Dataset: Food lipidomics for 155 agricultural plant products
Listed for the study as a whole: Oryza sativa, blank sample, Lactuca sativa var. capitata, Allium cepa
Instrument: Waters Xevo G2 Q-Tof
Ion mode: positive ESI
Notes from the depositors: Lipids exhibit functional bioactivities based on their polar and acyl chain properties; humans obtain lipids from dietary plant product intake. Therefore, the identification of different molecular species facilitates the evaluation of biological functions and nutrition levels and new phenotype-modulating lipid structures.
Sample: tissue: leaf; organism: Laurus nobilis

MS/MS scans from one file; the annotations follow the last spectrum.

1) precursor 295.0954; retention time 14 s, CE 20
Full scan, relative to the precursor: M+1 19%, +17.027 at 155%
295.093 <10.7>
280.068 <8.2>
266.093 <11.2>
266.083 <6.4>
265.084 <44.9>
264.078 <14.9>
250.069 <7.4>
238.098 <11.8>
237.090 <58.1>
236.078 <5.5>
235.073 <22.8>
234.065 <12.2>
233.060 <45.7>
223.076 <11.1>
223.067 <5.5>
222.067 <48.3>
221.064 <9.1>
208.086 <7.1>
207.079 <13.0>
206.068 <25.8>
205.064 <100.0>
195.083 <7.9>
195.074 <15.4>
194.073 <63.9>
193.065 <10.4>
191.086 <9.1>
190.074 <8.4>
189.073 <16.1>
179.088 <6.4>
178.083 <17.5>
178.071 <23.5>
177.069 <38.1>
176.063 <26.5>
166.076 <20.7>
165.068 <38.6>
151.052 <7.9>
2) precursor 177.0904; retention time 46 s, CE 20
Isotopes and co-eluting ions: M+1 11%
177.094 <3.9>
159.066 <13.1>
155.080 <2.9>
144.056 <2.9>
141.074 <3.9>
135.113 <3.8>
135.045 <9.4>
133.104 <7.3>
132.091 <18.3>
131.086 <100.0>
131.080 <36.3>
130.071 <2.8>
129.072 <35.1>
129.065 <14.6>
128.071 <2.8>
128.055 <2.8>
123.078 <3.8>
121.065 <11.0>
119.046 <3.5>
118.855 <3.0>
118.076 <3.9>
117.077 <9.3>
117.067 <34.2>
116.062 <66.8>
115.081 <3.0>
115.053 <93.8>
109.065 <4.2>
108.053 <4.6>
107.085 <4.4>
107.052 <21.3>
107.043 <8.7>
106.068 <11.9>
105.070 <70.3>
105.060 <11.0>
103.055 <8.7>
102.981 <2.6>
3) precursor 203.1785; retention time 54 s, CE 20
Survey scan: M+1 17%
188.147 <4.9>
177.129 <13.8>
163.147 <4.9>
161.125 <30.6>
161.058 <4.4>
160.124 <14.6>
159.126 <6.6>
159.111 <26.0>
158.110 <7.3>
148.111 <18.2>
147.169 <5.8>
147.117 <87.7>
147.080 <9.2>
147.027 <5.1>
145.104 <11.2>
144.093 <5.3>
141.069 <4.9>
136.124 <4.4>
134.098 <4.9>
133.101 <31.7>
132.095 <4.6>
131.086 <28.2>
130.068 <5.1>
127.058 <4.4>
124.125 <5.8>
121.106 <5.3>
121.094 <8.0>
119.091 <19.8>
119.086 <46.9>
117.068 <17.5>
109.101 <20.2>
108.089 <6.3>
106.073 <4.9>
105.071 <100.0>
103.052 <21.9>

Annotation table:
1 (295.0954): The ion is C18H15O4+.
Fragment ions: 166.076 = C13H10+•; 176.063 = C14H8+•; 177.069 = C14H9+; 191.086 = C15H11+; 193.065 = C14H9O+; 194.073 = C14H10O+•; 205.064 = C15H9O+ loss of C3H6O3; 207.079 = C15H11O+ loss of C3H4O3; 222.067 = C15H10O2+•; 223.076 = C15H11O2+ loss of C3H4O2; 233.060 = C16H9O2+ loss of C2H6O2; 237.090 = C16H13O2+ loss of C2H2O2; 238.098 = C16H14O2+•; 264.078 = C17H12O3+•; 265.084 = C17H13O3+ loss of CH2O; 266.093 = C17H14O3+•; 295.093 = C18H15O4+ (precursor)
2 (177.0904): The ion is C11H13O2+.
Fragment ions: 103.055 = C8H7+ loss of C3H6O2; 105.070 = C8H9+ loss of C3H4O2; 107.085 = C8H11+ loss of C3H2O2; 109.065 = C7H9O+ loss of C4H4O; 115.053 = C9H7+ loss of C2H6O2; 116.062 = C9H8+•; 121.065 = C8H9O+ loss of C3H4O; 131.086 = C10H11+ loss of CH2O2
3 (203.1785): The ion is C15H23+.
Fragment ions: 105.071 = C8H9+ loss of C7H14; 109.101 = C8H13+ loss of C7H10; 119.086 = C9H11+ loss of C6H12; 131.086 = C10H11+ loss of C5H12; 147.117 = C11H15+ loss of C4H8; 160.124 = C12H16+•; 163.147 = C12H19+ loss of C3H4
